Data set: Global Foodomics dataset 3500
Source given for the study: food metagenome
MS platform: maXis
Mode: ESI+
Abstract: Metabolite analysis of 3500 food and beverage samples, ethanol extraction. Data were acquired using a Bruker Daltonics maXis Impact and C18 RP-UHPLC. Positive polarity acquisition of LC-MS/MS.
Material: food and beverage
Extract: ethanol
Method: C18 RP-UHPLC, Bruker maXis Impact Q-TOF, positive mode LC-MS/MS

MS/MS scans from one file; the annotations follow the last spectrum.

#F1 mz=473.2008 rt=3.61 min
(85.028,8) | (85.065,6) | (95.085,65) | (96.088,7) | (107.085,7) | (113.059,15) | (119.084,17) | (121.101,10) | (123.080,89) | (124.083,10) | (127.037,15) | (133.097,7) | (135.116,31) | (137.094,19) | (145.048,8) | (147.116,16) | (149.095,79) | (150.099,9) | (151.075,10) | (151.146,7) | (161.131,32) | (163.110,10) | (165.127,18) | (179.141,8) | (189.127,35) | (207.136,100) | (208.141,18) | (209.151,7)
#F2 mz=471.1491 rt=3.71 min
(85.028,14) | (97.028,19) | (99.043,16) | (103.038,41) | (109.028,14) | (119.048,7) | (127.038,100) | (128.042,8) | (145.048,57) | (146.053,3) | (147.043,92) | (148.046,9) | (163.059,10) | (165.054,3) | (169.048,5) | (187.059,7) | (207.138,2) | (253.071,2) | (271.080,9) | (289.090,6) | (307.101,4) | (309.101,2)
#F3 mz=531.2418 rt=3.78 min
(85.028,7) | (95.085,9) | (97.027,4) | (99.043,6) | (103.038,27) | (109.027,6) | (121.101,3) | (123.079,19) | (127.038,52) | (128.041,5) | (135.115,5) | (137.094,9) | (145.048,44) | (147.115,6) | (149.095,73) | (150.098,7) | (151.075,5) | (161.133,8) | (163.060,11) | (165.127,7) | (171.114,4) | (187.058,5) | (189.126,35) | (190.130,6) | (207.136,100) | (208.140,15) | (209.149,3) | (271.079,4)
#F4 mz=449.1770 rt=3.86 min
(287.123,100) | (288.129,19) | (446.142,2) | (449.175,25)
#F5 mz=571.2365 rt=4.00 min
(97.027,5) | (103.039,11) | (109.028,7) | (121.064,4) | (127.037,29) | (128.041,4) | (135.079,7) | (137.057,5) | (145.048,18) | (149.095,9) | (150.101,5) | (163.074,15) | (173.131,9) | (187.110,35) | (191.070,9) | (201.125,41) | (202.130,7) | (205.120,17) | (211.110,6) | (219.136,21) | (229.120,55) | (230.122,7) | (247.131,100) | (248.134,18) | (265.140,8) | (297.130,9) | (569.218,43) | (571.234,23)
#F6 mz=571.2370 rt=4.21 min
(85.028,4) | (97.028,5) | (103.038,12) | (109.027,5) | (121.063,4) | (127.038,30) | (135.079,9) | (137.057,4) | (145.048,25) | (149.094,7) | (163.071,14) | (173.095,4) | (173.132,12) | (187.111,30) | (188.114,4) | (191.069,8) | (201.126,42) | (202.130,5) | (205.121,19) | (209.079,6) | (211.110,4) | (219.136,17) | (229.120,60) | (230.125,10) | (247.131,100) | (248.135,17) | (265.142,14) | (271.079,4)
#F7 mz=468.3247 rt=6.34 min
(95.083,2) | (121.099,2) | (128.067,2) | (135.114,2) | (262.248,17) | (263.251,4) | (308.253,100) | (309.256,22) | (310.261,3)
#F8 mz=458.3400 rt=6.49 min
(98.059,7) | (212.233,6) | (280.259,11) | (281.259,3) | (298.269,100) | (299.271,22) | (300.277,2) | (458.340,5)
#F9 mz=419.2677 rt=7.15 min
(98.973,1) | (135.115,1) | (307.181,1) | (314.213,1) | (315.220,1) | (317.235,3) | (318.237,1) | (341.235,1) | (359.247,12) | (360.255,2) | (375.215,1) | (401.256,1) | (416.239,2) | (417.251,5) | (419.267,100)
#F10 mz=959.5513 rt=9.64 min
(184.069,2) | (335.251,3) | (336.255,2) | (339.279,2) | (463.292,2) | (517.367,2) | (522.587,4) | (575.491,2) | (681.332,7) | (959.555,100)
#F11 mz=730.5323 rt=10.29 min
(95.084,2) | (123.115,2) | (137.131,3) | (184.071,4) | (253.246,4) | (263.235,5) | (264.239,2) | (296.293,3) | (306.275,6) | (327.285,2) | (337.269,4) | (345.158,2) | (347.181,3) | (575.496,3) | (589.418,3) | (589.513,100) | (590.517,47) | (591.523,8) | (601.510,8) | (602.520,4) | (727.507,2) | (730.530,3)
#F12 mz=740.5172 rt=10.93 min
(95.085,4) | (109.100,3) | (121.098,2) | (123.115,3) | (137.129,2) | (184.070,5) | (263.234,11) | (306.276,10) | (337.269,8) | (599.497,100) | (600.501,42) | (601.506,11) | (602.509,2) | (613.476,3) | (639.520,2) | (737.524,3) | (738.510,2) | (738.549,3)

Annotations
F1 (473.2008): Composition C22H33O11+; not identified further.
Peak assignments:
  85.028 C4H5O2+
  85.065 C5H9O+
  95.085 C7H11+
  107.085 C8H11+
  113.059 C6H9O2+
  119.084 C9H11+
  121.101 C9H13+
  123.080 C8H11O+
  127.037 C6H7O3+
  135.116 C10H15+
  137.094 C9H13O+
  145.048 C6H9O4+
  147.116 C11H15+
  149.095 C10H13O+
  151.075 C9H11O2+
  161.131 C12H17+
  163.110 C11H15O+
  165.127 C11H17O+
  179.141 C12H19O+
  189.127 C13H17O+
  207.136 C13H19O2+
  209.151 C13H21O2+
F2 (471.1491): C21H27O12+; most likely C21H26O12 as [M+H]+. No structure assigned. Class: Saccharolipids.
Peak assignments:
  85.028 C4H5O2+
  97.028 C5H5O2+
  99.043 C5H7O2+
  103.038 C4H7O3+
  109.028 C6H5O2+
  119.048 C8H7O+
  127.038 C6H7O3+
  145.048 C6H9O4+
  147.043 C9H7O2+
  163.059 C6H11O5+
  169.048 C8H9O4+
  187.059 C8H11O5+
  271.080 C12H15O7+
  289.090 C12H17O8+
  307.101 C12H19O9+
Possible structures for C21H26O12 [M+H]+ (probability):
  CC(O)(CC(=O)O)CC(=O)OCC1OC(Oc2ccc(C=CC(=O)O)cc2)C(O)C(O)C1O (in silico) 0.10
  CC(O)(CC(=O)O)CC(=O)OCC1OC(OC(=O)C=Cc2ccc(O)cc2)C(O)C(O)C1O (in silico) 0.06
  not listed 0.84
F3 (531.2418): Composition C25H39O12+; not identified further.
Peak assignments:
  85.028 C4H5O2+
  95.085 C7H11+
  97.027 C5H5O2+
  99.043 C5H7O2+
  103.038 C4H7O3+
  109.027 C6H5O2+
  123.079 C8H11O+
  127.038 C6H7O3+
  145.048 C6H9O4+
  147.115 C11H15+
  149.095 C10H13O+
  151.075 C9H11O2+
  163.060 C6H11O5+
  165.127 C11H17O+
  187.058 C8H11O5+
  189.126 C13H17O+
  207.136 C13H19O2+
F4 (449.1770): C21H30NaO9+; most likely C21H30O9 as [M+Na]+. No structure assigned.
Peak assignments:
  287.123 C15H20NaO4+
  449.175 C21H30NaO9+ (precursor)
F5 (571.2365): C27H39O13+; most likely C27H38O13 as [M+H]+. No structure assigned.
Peak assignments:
  97.027 C5H5O2+
  103.039 C4H7O3+
  109.028 C6H5O2+
  121.064 C8H9O+
  127.037 C6H7O3+
  135.079 C9H11O+
  145.048 C6H9O4+
  149.095 C10H13O+
  163.074 C10H11O2+
  173.131 C13H17+
  187.110 C13H15O+
  191.070 C11H11O3+
  205.120 C13H17O2+
  211.110 C15H15O+
  219.136 C14H19O2+
  229.120 C15H17O2+
  247.131 C15H19O3+
  297.130 C15H21O6+
  571.234 C27H39O13+ (precursor)
Possible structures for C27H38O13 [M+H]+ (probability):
  CC(C=CC1(O)C(C)=CC(=O)CC1(C)C)=CC(=O)OC(C)(CC(=O)O)CC(=O)OC1OC(CO)C(O)C(O)C1O (in silico) 0.11
  CC(C=CC1C(C)=CC(=O)CC1(C)C(=O)O)=CCOC1OC(COC(=O)CC(C)(O)CC(=O)O)C(O)C(O)C1O (in silico) 0.04
  not listed 0.85
F6 (571.2370): C27H39O13+; most likely C27H38O13 as [M+H]+. No structure assigned.
Peak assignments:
  97.028 C5H5O2+
  103.038 C4H7O3+
  109.027 C6H5O2+
  127.038 C6H7O3+
  135.079 C9H11O+
  173.095 C12H13O+
  173.132 C13H17+
  187.111 C13H15O+
  191.069 C11H11O3+
  201.126 C14H17O+
  205.121 C13H17O2+
  209.079 C11H13O4+
  219.136 C14H19O2+
  229.120 C15H17O2+
  247.131 C15H19O3+
  265.142 C15H21O4+
Possible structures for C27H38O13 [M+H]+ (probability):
  CC(C=CC1(O)C(C)=CC(=O)CC1(C)C)=CC(=O)OC(C)(CC(=O)O)CC(=O)OC1OC(CO)C(O)C(O)C1O (in silico) 0.11
  CC(C=CC1C(C)=CC(=O)CC1(C)C(=O)O)=CCOC1OC(COC(=O)CC(C)(O)CC(=O)O)C(O)C(O)C1O (in silico) 0.04
  not listed 0.85
F7 (468.3247): No confident match or formula.
F8 (458.3400): No annotation.
F9 (419.2677): Not annotated.
F10 (959.5513): Unknown.
F11 (730.5323): Composition C40H77NO8P+; not identified further. Class: Glycerophospholipids.
Peak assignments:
  263.235 C18H31O+
  589.513 C38H69O4+
  730.530 C40H77NO8P+ (precursor)
F12 (740.5172): Composition C41H75NO8P+; not identified further. Class: Glycerophospholipids.
Peak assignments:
  306.276 C20H36NO+
  599.497 C39H67O4+
